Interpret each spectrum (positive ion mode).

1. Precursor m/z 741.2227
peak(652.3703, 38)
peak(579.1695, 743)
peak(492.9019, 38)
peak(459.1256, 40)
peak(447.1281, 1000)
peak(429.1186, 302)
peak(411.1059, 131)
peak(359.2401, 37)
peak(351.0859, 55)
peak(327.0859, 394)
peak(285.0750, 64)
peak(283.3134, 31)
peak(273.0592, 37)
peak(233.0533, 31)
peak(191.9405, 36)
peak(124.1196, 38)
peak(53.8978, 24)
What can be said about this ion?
C33H41O19+; most likely C33H40O19 as [M+H]+. No structure assigned. RT = 4.7 min.
Peak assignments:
  m/z 579.1695 C27H31O14+
  m/z 447.1281 C22H23O10+
  m/z 429.1186 C22H21O9+
  m/z 411.1059 C22H19O8+
  m/z 351.0859 C20H15O6+
  m/z 327.0859 C18H15O6+
  m/z 285.0750 C16H13O5+

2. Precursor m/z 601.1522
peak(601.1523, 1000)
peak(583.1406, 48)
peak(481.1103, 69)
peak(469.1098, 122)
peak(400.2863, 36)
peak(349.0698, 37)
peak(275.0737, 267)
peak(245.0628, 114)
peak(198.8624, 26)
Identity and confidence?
C27H30NaO14+; most likely C27H30O14 as [M+Na]+. No structure assigned. RT = 4.7 min.
Peak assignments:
  m/z 601.1523 C27H30NaO14+ precursor
  m/z 583.1406 C27H28NaO13+
  m/z 481.1103 C23H22NaO10+
  m/z 469.1098 C22H22NaO10+
  m/z 275.0737 C9H16NaO8+
  m/z 245.0628 C8H14NaO7+
Possible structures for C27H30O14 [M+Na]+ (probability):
  COc1cc(-c2coc3c(C4OC(COC5OCC(O)C(O)C5O)C(O)C(O)C4O)c(O)ccc3c2=O)ccc1O 28%
  COc1cc(-c2coc3c(C4OC(COC5OCC(O)(CO)C5O)C(O)C(O)C4O)c(O)ccc3c2=O)ccc1O 6%
  COc1ccc(-c2coc3c(C4OC(COC5OCC(O)(CO)C5O)C(O)C(O)C4O)c(O)cc(O)c3c2=O)cc1 3%
  something else 63%

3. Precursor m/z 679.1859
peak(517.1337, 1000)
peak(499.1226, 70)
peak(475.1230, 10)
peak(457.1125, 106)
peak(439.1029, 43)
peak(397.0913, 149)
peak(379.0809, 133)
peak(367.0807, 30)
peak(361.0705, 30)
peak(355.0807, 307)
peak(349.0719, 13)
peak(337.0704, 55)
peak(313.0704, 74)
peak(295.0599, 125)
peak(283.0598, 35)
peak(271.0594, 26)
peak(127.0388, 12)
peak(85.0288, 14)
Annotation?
C31H35O17+; most likely C31H34O17 as [M+H]+. No structure assigned. Class: Flavonoids. RT = 4.7 min.
Peak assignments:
  m/z 517.1337 C25H25O12+
  m/z 499.1226 C25H23O11+
  m/z 457.1125 C23H21O10+
  m/z 439.1029 C23H19O9+
  m/z 397.0913 C21H17O8+
  m/z 379.0809 C21H15O7+
  m/z 355.0807 C19H15O7+
  m/z 337.0704 C19H13O6+
  m/z 313.0704 C17H13O6+
  m/z 295.0599 C17H11O5+

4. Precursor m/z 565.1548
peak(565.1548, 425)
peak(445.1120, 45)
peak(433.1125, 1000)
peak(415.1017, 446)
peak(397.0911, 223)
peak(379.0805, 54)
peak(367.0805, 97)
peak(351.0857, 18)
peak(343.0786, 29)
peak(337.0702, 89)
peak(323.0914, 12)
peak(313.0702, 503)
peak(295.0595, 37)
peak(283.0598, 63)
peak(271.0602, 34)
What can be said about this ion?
C26H29O14+; most likely C26H28O14 as [M+H]+. No structure assigned. RT = 4.7 min.
Peak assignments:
  m/z 565.1548 C26H29O14+ precursor
  m/z 445.1120 C22H21O10+
  m/z 433.1125 C21H21O10+
  m/z 415.1017 C21H19O9+
  m/z 397.0911 C21H17O8+
  m/z 367.0805 C20H15O7+
  m/z 337.0702 C19H13O6+
  m/z 313.0702 C17H13O6+
  m/z 283.0598 C16H11O5+
Possible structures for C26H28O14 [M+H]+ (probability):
  O=c1cc(-c2ccc(O)cc2)oc2c(C3OC(CO)C(O)C(O)C3OC3OCC(O)C(O)C3O)c(O)cc(O)c12 34%
  Isovitexin 2''-O-arabinoside, O=c1cc(-c2ccc(O)cc2)oc2cc(O)c(C3OC(CO)C(O)C(O)C3OC3OCC(O)C(O)C3O)c(O)c12 13%
  something else 53%

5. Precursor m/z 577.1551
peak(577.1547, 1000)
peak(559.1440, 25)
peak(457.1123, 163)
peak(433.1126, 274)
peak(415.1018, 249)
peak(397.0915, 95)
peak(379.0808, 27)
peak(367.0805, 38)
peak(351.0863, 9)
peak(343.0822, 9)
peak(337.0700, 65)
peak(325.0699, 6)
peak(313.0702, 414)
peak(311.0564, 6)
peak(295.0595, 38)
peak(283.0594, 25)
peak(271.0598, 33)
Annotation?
C27H29O14+; most likely C27H28O14 as [M+H]+. No structure assigned. Class: Flavonoids. RT = 4.7 min.
Peak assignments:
  m/z 577.1547 C27H29O14+ precursor
  m/z 559.1440 C27H27O13+
  m/z 457.1123 C23H21O10+
  m/z 433.1126 C21H21O10+
  m/z 415.1018 C21H19O9+
  m/z 397.0915 C21H17O8+
  m/z 379.0808 C21H15O7+
  m/z 367.0805 C20H15O7+
  m/z 337.0700 C19H13O6+
  m/z 313.0702 C17H13O6+
  m/z 295.0595 C17H11O5+
  m/z 283.0594 C16H11O5+
  m/z 271.0598 C15H11O5+

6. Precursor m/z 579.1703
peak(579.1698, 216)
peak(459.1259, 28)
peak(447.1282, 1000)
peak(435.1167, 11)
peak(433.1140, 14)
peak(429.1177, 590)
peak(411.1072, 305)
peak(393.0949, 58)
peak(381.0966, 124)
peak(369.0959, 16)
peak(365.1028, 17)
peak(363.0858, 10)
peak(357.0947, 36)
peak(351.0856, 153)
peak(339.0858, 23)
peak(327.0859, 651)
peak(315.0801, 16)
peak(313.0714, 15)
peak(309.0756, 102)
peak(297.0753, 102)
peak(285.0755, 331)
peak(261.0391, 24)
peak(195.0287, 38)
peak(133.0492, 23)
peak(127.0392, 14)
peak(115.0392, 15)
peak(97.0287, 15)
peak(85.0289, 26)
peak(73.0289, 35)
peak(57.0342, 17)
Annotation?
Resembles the [M+H]+ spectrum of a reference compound (O=c1c(-c2ccc(O)cc2)coc2c(C3OC(CO)C(O)C(OC4OCC(O)C(O)C4O)C3O)c(O)cc(O)c12, m/z 565.1552); the precursor differs by +CH2. Likely C27H30O14, observed as [M+H]+. Most simply one more CH2 (methylated form or homolog), position undetermined. The scaffold is a hypothesis. May be an in-source fragment of scan 1. RT = 4.7 min.
Peak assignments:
  m/z 579.1698 C27H31O14+ precursor
  m/z 447.1282 C22H23O10+
  m/z 433.1140 C21H21O10+
  m/z 429.1177 C22H21O9+
  m/z 411.1072 C22H19O8+
  m/z 381.0966 C21H17O7+
  m/z 365.1028 C21H17O6+
  m/z 351.0856 C20H15O6+
  m/z 339.0858 C19H15O6+
  m/z 327.0859 C18H15O6+
  m/z 313.0714 C17H13O6+
  m/z 309.0756 C18H13O5+
  m/z 297.0753 C17H13O5+
  m/z 285.0755 C16H13O5+
  m/z 261.0391 C13H9O6+
  m/z 195.0287 C9H7O5+
  m/z 115.0392 C5H7O3+
  m/z 97.0287 C5H5O2+
  m/z 85.0289 C4H5O2+
  m/z 73.0289 C3H5O2+
  m/z 57.0342 C3H5O+

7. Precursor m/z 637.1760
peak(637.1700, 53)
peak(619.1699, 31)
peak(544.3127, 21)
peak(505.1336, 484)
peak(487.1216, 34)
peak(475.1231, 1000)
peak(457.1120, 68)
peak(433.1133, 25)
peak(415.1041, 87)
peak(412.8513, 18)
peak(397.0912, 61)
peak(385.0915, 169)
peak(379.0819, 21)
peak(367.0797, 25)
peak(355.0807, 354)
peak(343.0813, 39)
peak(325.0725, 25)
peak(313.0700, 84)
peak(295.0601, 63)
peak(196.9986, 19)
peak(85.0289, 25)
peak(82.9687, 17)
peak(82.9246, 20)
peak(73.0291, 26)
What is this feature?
C29H33O16+; most likely C29H32O16 as [M+H]+. No structure assigned. RT = 4.7 min.
Peak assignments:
  m/z 637.1700 C29H33O16+ precursor
  m/z 505.1336 C24H25O12+
  m/z 475.1231 C23H23O11+
  m/z 457.1120 C23H21O10+
  m/z 415.1041 C21H19O9+
  m/z 397.0912 C21H17O8+
  m/z 385.0915 C20H17O8+
  m/z 355.0807 C19H15O7+
  m/z 313.0700 C17H13O6+
  m/z 295.0601 C17H11O5+

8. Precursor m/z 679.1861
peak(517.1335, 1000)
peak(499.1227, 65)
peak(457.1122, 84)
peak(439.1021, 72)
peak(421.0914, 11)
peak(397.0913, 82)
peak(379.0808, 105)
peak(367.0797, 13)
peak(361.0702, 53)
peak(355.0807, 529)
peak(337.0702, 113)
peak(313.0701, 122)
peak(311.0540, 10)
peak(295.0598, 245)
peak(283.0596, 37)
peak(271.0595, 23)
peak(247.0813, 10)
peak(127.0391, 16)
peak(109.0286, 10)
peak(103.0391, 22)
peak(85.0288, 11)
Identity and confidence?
C31H35O17+; most likely C31H34O17 as [M+H]+. No structure assigned. Class: Flavonoids. RT = 4.7 min.
Peak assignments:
  m/z 517.1335 C25H25O12+
  m/z 499.1227 C25H23O11+
  m/z 457.1122 C23H21O10+
  m/z 439.1021 C23H19O9+
  m/z 397.0913 C21H17O8+
  m/z 379.0808 C21H15O7+
  m/z 361.0702 C21H13O6+
  m/z 355.0807 C19H15O7+
  m/z 337.0702 C19H13O6+
  m/z 313.0701 C17H13O6+
  m/z 295.0598 C17H11O5+

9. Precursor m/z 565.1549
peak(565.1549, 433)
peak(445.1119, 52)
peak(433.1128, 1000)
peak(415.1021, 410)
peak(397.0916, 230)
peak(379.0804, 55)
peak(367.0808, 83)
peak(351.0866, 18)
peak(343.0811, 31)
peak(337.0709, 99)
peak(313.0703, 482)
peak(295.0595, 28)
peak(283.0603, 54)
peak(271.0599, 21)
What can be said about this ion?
C26H29O14+; most likely C26H28O14 as [M+H]+. No structure assigned. RT = 4.7 min.
Peak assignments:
  m/z 565.1549 C26H29O14+ precursor
  m/z 445.1119 C22H21O10+
  m/z 433.1128 C21H21O10+
  m/z 415.1021 C21H19O9+
  m/z 397.0916 C21H17O8+
  m/z 367.0808 C20H15O7+
  m/z 337.0709 C19H13O6+
  m/z 313.0703 C17H13O6+
  m/z 283.0603 C16H11O5+
Possible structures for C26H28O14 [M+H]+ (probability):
  O=c1cc(-c2ccc(O)cc2)oc2c(C3OC(CO)C(O)C(O)C3OC3OCC(O)C(O)C3O)c(O)cc(O)c12 34%
  Isovitexin 2''-O-arabinoside, O=c1cc(-c2ccc(O)cc2)oc2cc(O)c(C3OC(CO)C(O)C(O)C3OC3OCC(O)C(O)C3O)c(O)c12 13%
  something else 53%

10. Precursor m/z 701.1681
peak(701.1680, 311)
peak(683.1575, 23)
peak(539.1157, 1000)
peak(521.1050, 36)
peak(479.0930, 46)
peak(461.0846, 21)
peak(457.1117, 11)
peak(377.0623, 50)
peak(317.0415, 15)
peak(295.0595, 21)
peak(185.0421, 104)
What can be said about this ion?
C31H34NaO17+; most likely C31H34O17 as [M+Na]+. No structure assigned. Class: Flavonoids. RT = 4.7 min.
Peak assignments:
  m/z 701.1680 C31H34NaO17+ precursor
  m/z 539.1157 C25H24NaO12+
  m/z 479.0930 C23H20NaO10+
  m/z 377.0623 C19H14NaO7+
  m/z 185.0421 C6H10NaO5+

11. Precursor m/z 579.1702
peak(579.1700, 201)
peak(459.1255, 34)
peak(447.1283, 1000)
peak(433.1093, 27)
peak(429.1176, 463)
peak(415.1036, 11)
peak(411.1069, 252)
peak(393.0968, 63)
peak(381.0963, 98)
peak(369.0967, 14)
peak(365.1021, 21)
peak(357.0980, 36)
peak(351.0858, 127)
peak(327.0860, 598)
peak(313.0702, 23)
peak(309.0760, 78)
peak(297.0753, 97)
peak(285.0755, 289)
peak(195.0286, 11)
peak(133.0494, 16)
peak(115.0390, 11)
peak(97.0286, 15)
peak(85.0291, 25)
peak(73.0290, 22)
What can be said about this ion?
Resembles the [M+H]+ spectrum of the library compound (O=c1c(-c2ccc(O)cc2)coc2c(C3OC(CO)C(O)C(OC4OCC(O)C(O)C4O)C3O)c(O)cc(O)c12, m/z 565.1552); the precursor differs by +CH2. So [M+H]+ of C27H30O14. Reads as one more CH2 (methylated form or homolog). The link is tentative. RT = 4.7 min.
Peak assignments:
  m/z 579.1700 C27H31O14+ precursor
  m/z 447.1283 C22H23O10+
  m/z 429.1176 C22H21O9+
  m/z 415.1036 C21H19O9+
  m/z 411.1069 C22H19O8+
  m/z 381.0963 C21H17O7+
  m/z 365.1021 C21H17O6+
  m/z 357.0980 C19H17O7+
  m/z 351.0858 C20H15O6+
  m/z 327.0860 C18H15O6+
  m/z 313.0702 C17H13O6+
  m/z 309.0760 C18H13O5+
  m/z 297.0753 C17H13O5+
  m/z 285.0755 C16H13O5+
  m/z 195.0286 C9H7O5+
  m/z 115.0390 C5H7O3+
  m/z 97.0286 C5H5O2+
  m/z 85.0291 C4H5O2+
  m/z 73.0290 C3H5O2+

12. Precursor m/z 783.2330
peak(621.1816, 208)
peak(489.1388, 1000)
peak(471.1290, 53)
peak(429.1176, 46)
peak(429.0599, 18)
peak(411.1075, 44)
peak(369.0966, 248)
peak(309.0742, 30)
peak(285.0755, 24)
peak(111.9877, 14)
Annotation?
C35H43O20+; most likely C35H42O20 as [M+H]+. No structure assigned. Class: Flavonoids. RT = 4.7 min.
Peak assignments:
  m/z 621.1816 C29H33O15+
  m/z 489.1388 C24H25O11+
  m/z 471.1290 C24H23O10+
  m/z 429.1176 C22H21O9+
  m/z 411.1075 C22H19O8+
  m/z 369.0966 C20H17O7+

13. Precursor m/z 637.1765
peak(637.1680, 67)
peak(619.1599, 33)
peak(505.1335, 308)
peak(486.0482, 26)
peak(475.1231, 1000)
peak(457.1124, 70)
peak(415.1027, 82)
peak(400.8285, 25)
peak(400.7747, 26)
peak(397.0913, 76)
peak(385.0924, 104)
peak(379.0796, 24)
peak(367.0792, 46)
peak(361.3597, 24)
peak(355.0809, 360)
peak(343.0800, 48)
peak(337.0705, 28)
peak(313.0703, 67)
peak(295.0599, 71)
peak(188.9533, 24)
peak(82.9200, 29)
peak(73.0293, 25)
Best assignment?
C29H33O16+; most likely C29H32O16 as [M+H]+. No structure assigned. RT = 4.7 min.
Peak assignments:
  m/z 505.1335 C24H25O12+
  m/z 475.1231 C23H23O11+
  m/z 457.1124 C23H21O10+
  m/z 415.1027 C21H19O9+
  m/z 397.0913 C21H17O8+
  m/z 385.0924 C20H17O8+
  m/z 355.0809 C19H15O7+
  m/z 343.0800 C18H15O7+
  m/z 313.0703 C17H13O6+
  m/z 295.0599 C17H11O5+

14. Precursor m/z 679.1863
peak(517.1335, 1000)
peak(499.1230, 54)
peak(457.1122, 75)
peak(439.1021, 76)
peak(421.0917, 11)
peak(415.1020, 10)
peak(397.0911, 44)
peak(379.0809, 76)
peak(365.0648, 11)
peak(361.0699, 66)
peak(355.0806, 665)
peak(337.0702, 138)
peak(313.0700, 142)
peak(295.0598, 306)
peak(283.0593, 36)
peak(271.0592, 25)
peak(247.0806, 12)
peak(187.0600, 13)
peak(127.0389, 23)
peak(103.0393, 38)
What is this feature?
C31H35O17+; most likely C31H34O17 as [M+H]+. No structure assigned. Class: Flavonoids. RT = 4.7 min.
Peak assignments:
  m/z 517.1335 C25H25O12+
  m/z 499.1230 C25H23O11+
  m/z 457.1122 C23H21O10+
  m/z 439.1021 C23H19O9+
  m/z 397.0911 C21H17O8+
  m/z 379.0809 C21H15O7+
  m/z 361.0699 C21H13O6+
  m/z 355.0806 C19H15O7+
  m/z 337.0702 C19H13O6+
  m/z 313.0700 C17H13O6+
  m/z 295.0598 C17H11O5+

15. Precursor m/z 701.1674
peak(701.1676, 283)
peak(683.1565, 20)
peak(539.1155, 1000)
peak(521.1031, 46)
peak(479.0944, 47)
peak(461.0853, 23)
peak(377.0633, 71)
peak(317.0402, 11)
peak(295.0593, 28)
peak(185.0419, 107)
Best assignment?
C31H34NaO17+; most likely C31H34O17 as [M+Na]+. No structure assigned. Class: Flavonoids. RT = 4.7 min.
Peak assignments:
  m/z 701.1676 C31H34NaO17+ precursor
  m/z 539.1155 C25H24NaO12+
  m/z 479.0944 C23H20NaO10+
  m/z 377.0633 C19H14NaO7+
  m/z 185.0419 C6H10NaO5+

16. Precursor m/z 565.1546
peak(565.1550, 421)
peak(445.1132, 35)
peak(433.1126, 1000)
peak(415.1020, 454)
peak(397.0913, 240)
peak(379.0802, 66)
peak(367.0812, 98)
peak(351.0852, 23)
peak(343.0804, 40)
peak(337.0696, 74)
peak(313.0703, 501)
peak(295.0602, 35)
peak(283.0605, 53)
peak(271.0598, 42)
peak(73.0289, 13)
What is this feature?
C26H29O14+; most likely C26H28O14 as [M+H]+. No structure assigned. RT = 4.7 min.
Peak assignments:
  m/z 565.1550 C26H29O14+ precursor
  m/z 433.1126 C21H21O10+
  m/z 415.1020 C21H19O9+
  m/z 397.0913 C21H17O8+
  m/z 367.0812 C20H15O7+
  m/z 337.0696 C19H13O6+
  m/z 313.0703 C17H13O6+
  m/z 283.0605 C16H11O5+
  m/z 271.0598 C15H11O5+
Possible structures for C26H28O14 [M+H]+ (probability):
  O=c1cc(-c2ccc(O)cc2)oc2c(C3OC(CO)C(O)C(O)C3OC3OCC(O)C(O)C3O)c(O)cc(O)c12 34%
  Isovitexin 2''-O-arabinoside, O=c1cc(-c2ccc(O)cc2)oc2cc(O)c(C3OC(CO)C(O)C(O)C3OC3OCC(O)C(O)C3O)c(O)c12 13%
  something else 53%

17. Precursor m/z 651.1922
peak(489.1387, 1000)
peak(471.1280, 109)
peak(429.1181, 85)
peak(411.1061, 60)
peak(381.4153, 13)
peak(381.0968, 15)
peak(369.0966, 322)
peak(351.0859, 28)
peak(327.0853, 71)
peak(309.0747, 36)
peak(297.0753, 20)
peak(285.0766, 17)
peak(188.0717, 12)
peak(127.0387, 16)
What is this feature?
C30H35O16+; most likely C30H34O16 as [M+H]+. No structure assigned. Class: Flavonoids. RT = 4.7 min.
Peak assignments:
  m/z 489.1387 C24H25O11+
  m/z 471.1280 C24H23O10+
  m/z 429.1181 C22H21O9+
  m/z 411.1061 C22H19O8+
  m/z 369.0966 C20H17O7+
  m/z 327.0853 C18H15O6+

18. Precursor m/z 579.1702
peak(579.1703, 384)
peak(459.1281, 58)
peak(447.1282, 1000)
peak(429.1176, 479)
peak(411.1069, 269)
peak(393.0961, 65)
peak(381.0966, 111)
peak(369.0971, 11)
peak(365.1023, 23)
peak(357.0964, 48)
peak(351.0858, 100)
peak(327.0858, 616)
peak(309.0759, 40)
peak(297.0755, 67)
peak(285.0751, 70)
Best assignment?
Ion formula C27H31O14+; adduct and structure open. RT = 4.7 min.
Peak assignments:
  m/z 579.1703 C27H31O14+ precursor
  m/z 459.1281 C23H23O10+
  m/z 447.1282 C22H23O10+
  m/z 429.1176 C22H21O9+
  m/z 411.1069 C22H19O8+
  m/z 381.0966 C21H17O7+
  m/z 357.0964 C19H17O7+
  m/z 351.0858 C20H15O6+
  m/z 327.0858 C18H15O6+
  m/z 297.0755 C17H13O5+
  m/z 285.0751 C16H13O5+

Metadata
Species: Beta vulgaris
Mass spectrometer: Orbitrap Fusion
Material: leaf
Setting: botanical garden, adult live plants
Title: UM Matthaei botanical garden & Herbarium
